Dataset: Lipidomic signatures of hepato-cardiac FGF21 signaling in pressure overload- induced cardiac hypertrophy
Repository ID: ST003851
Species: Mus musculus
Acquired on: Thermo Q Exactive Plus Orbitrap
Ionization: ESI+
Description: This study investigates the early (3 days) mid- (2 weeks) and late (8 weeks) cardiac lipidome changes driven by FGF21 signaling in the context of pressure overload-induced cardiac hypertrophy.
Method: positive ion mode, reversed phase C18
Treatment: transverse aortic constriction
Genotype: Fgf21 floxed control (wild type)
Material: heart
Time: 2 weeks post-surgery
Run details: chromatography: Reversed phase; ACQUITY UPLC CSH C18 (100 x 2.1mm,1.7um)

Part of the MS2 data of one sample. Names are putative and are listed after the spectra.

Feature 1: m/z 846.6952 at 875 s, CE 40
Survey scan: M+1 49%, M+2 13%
184.0730 [999] 86.0969 [282](C5H12N+) 124.9998 [187](C2H6O4P+) 60.0816 [57](C3H10N+) 71.0736 [32] 98.9845 [32] 846.6960 [29](precursor) 104.1073 [18] 88.1125 [12]
Feature 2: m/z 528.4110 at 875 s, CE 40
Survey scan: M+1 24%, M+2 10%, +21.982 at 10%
89.0601 [999](C4H9O2+) 88.1126 [720] 133.0860 [489](C6H13O3+) 57.0706 [251](C4H9+) 371.2278 [237](C16H35O9+) 85.1016 [226](C6H13+) 102.1280 [168] 71.0862 [127](C5H11+) 177.1125 [109](C8H17O4+) 283.2617 [109] 434.8505 [102] 502.7972 [93] 322.8730 [83] 153.0527 [83]
Feature 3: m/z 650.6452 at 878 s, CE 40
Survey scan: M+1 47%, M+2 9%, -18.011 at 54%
264.2679 [999](C18H34N+) 82.0657 [167](C5H8N+) 282.2785 [96](C18H36NO+) 632.6334 [90](C42H82NO2+) 252.2679 [74](C17H34N+) 79.0548 [43](C6H7+) 96.0811 [39] 67.0550 [39] 81.0704 [39] 56.0503 [35] 95.0859 [33] 93.0702 [30] 614.6227 [27] 55.0551 [23] 69.0706 [21] 57.0707 [19] 368.3881 [19] 107.0858 [14] 109.1013 [12] 83.0861 [12] 602.6259 [12] 95.0734 [11] 60.0452 [11] 121.1013 [11]
Feature 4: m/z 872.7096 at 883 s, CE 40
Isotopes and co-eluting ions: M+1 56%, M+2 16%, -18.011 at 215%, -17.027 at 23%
184.0729 [999] 86.0969 [272](C5H12N+) 124.9998 [204](C2H6O4P+) 872.7082 [39](precursor) 98.9844 [38] 71.0737 [34] 104.1073 [21]
Feature 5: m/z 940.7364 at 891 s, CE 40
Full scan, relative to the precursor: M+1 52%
91.0547 [999](C7H7+) 67.0550 [840](C5H7+) 79.0548 [758](C6H7+) 81.0705 [756](C6H9+) 621.4867 [625](C41H65O4+) 105.0702 [561](C8H9+) 95.0860 [557](C7H11+) 93.0703 [535](C7H9+) 595.4714 [509](C39H63O4+) 131.0855 [451](C10H11+) 117.0701 [392](C9H9+) 119.0856 [385](C9H11+) 337.2731 [331](C21H37O3+) 133.1011 [266](C10H13+) 647.5018 [240](C43H67O4+) 145.1008 [223](C11H13+) 107.0858 [220](C8H11+) 121.1012 [193](C9H13+) 109.1013 [190](C8H13+) 643.4703 [185](C43H63O4+) 201.1633 [177](C15H21+) 129.0697 [174](C10H9+) 161.1322 [166](C12H17+) 159.1165 [150](C12H15+) 143.0854 [149](C11H11+) 69.0706 [143](C5H9+) 147.1167 [124](C11H15+) 267.2103 [111](C20H27+) 135.1167 [110](C10H15+) 157.1011 [108](C12H13+) 185.1320 [102](C14H17+) 171.1170 [98](C13H15+) 173.1325 [93](C13H17+) 175.1477 [92](C13H19+) 123.1170 [86](C9H15+) 199.1483 [86](C15H19+)
Feature 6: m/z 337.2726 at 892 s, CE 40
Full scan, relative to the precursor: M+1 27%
337.2727 [999](precursor) 81.0705 [478](C6H9+) 67.0550 [470](C5H7+) 95.0859 [381](C7H11+) 69.0706 [237](C5H9+) 55.0551 [207](C4H7+) 109.1013 [142](C8H13+) 93.0702 [140](C7H9+) 79.0548 [127](C6H7+) 83.0858 [106](C6H11+) 107.0860 [89](C8H11+) 57.0343 [88](C3H5O+) 105.0701 [68](C8H9+) 119.0854 [58](C9H11+) 91.0546 [55](C7H7+) 121.1012 [50](C9H13+) 133.1010 [48](C10H13+) 97.1017 [41](C7H13+) 123.1170 [40](C9H15+) 97.0650 [37](C6H9O+) 263.2363 [36](C18H31O+) 149.1325 [35](C11H17+) 135.1164 [34](C10H15+) 57.0706 [33](C4H9+) 147.1167 [28](C11H15+) 123.0804 [28](C8H11O+) 245.2250 [23] 161.1325 [21](C12H17+) 163.1479 [20](C12H19+) 71.0861 [20](C5H11+) 53.0393 [20](C4H5+) 286.0688 [19] 75.9899 [19] 175.1484 [19] 85.0652 [19] 166.8167 [18]
Feature 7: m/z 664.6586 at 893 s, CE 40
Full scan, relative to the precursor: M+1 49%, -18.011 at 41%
264.2678 [999](C18H34N+) 82.0656 [184](C5H8N+) 282.2782 [93](C18H36NO+) 646.6483 [88](C43H84NO2+) 252.2679 [71](C17H34N+) 278.2833 [53](C19H36N+) 79.0548 [43](C6H7+) 67.0550 [41](C5H7+) 81.0704 [38] 96.0811 [36] 56.0503 [35] 327.0764 [35] 57.0707 [34] 95.0859 [32] 552.3288 [28] 628.6407 [28] 93.0704 [27] 608.3904 [25] 328.0789 [23] 69.0706 [23] 384.1413 [23] 496.2671 [22] 440.2029 [22] 292.2995 [21] 55.0550 [18] 383.1397 [18] 88.1126 [16] 382.4021 [16] 109.1017 [15] 439.1998 [14] 107.0858 [14] 83.0859 [14] 91.0545 [14] 121.1011 [13] 95.0731 [13] 81.0577 [12]
Feature 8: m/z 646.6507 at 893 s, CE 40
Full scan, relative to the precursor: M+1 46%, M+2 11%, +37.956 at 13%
264.2678 [999](C18H34N+) 82.0656 [178](C5H8N+) 282.2782 [105](C18H36NO+) 252.2679 [77](C17H34N+) 646.6484 [76](precursor) 67.0549 [58](C5H7+) 278.2833 [53](C19H36N+) 79.0547 [48](C6H7+) 81.0704 [47](C6H9+) 96.0811 [42](C6H10N+) 56.0503 [41](C3H6N+) 95.0859 [41](C7H11+) 93.0703 [35] 628.6377 [29] 55.0550 [26] 69.0705 [23] 57.0707 [22] 292.2997 [20] 83.0860 [18] 91.0545 [17] 382.4024 [15] 616.6349 [15] 109.1014 [14] 107.0856 [14] 60.0452 [14] 121.1012 [13] 250.2524 [12] 81.0577 [12] 88.1123 [12] 95.0735 [12] 71.0862 [11] 97.1014 [11] 70.0654 [10]
Feature 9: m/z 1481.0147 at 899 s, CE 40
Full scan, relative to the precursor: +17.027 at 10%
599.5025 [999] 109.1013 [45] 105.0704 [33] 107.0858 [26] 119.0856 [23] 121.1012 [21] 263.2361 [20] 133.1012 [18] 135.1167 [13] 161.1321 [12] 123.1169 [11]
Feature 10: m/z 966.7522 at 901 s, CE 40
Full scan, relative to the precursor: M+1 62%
91.0547 [999](C7H7+) 67.0550 [687](C5H7+) 621.4868 [677](C41H65O4+) 647.5032 [644](C43H67O4+) 79.0548 [630](C6H7+) 81.0704 [621](C6H9+) 93.0703 [504](C7H9+) 105.0701 [483](C8H9+) 95.0859 [480](C7H11+) 131.0855 [432](C10H11+) 117.0699 [388](C9H9+) 119.0855 [345](C9H11+) 337.2726 [238](C21H37O3+) 107.0857 [230](C8H11+) 129.0698 [227](C10H9+) 145.1010 [208](C11H13+) 121.1011 [197](C9H13+) 133.1010 [193](C10H13+) 109.1014 [183](C8H13+) 201.1631 [168](C15H21+) 669.4895 [155](C45H65O4+) 69.0705 [153](C5H9+) 159.1166 [151](C12H15+) 143.0853 [150](C11H11+) 645.4873 [135](C43H65O4+) 135.1166 [123](C10H15+) 157.1008 [120](C12H13+) 171.1165 [112](C13H15+) 161.1322 [103](C12H17+) 173.1325 [101](C13H17+) 147.1162 [97] 115.0540 [92](C9H7+) 141.0697 [91](C11H9+) 169.1011 [82](C13H13+) 185.1323 [76](C14H17+) 149.1323 [75](C11H17+)
Feature 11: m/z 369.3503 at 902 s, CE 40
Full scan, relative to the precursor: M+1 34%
369.3505 [999](precursor) 81.0704 [618](C6H9+) 57.0708 [398](C4H9+) 95.0860 [373](C7H11+) 69.0705 [355](C5H9+) 135.1166 [274](C10H15+) 147.1167 [264](C11H15+) 105.0704 [250](C8H9+) 161.1321 [239](C12H17+) 149.1316 [228] 107.0857 [225](C8H11+) 236.7804 [201] 83.0867 [166](C6H11+)
Feature 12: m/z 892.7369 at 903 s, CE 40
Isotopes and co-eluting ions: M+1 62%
597.4866 [999](C39H65O4+) 67.0550 [559](C5H7+) 81.0704 [529](C6H9+) 595.4709 [450](C39H63O4+) 93.0703 [405](C7H9+) 79.0548 [398](C6H7+) 95.0859 [381](C7H11+) 91.0547 [252](C7H7+) 107.0858 [185](C8H11+) 105.0702 [153](C8H9+) 121.1012 [153](C9H13+) 109.1014 [135](C8H13+) 261.2205 [121](C18H29O+) 119.0856 [116](C9H11+) 69.0706 [105](C5H9+) 135.1166 [97](C10H15+) 133.1010 [88](C10H13+) 131.0854 [81](C10H11+) 145.1009 [64](C11H13+) 149.1322 [57](C11H17+) 147.1166 [57](C11H15+) 123.1169 [49](C9H15+) 83.0860 [49](C6H11+) 161.1321 [47](C12H17+) 317.2473 [47](C21H33O2+) 117.0699 [46](C9H9+) 159.1167 [42](C12H15+) 173.1322 [37] 65.0393 [36] 337.2724 [35] 335.2570 [35] 263.2360 [34] 599.5005 [32] 243.2104 [31] 97.1016 [27] 259.2045 [27]

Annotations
1 (846.6952): phosphatidylcholine; PC 40:0; C48H96NO8P; [M+H]+.
2 (528.4110): Composition C26H58NO9+; not identified further. Class: Organooxygen compounds. Estimated probability 0.92.
3 (650.6452): Level 3: Cer 18:1;O2/24:0 | C42H83NO3 | [M+H]+.
4 (872.7096): [M+H]+ of PC 42:1, C50H98NO8P (rule-based lipid annotation).
5 (940.7364): Lipid: TG 58:12 (C61H94O6, [M+NH4]+). Sum composition; the individual chains are not resolved.
6 (337.2726): Lipid MG 18:2 (C21H38O4, [M+H-H2O]+); chains and positions are not fixed. Estimated probability 0.91.
7 (664.6586): [M+H]+ of Cer 18:1;O2/25:0, C43H85NO3 (rule-based lipid annotation).
8 (646.6507): Cer 18:1;O2/25:0, C43H85NO3, [M+H-H2O]+; ceramide by its class-specific fragments.
9 (1481.0147): Unassigned.
10 (966.7522): triacylglycerol; TG 60:13; C63H96O6; [M+NH4]+.
11 (369.3503): Composition C27H45+; not identified further. Class: Steroids and steroid derivatives.
Chance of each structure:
  6% Cholesterol, CC(C)CCCC(C)C1CCC2C3CC=C4CC(O)CCC4(C)C3CCC12C as [M+H-H2O]+
  5% 5beta-cholestane-3alpha,7alpha-diol, CC(C)CCCC(C)C1CCC2C3C(O)CC4CC(O)CCC4(C)C3CCC12C as [M+H-2H2O]+
  3% Cholesta-3,5-diene, CC(C)CCCC(C)C1CCC2C3CC=C4C=CCCC4(C)C3CCC12C as [M+H]+
  86% other
12 (892.7369): [M+NH4]+ of TG 54:8, C57H94O6 (rule-based lipid annotation). Sum composition; the individual chains are not resolved.
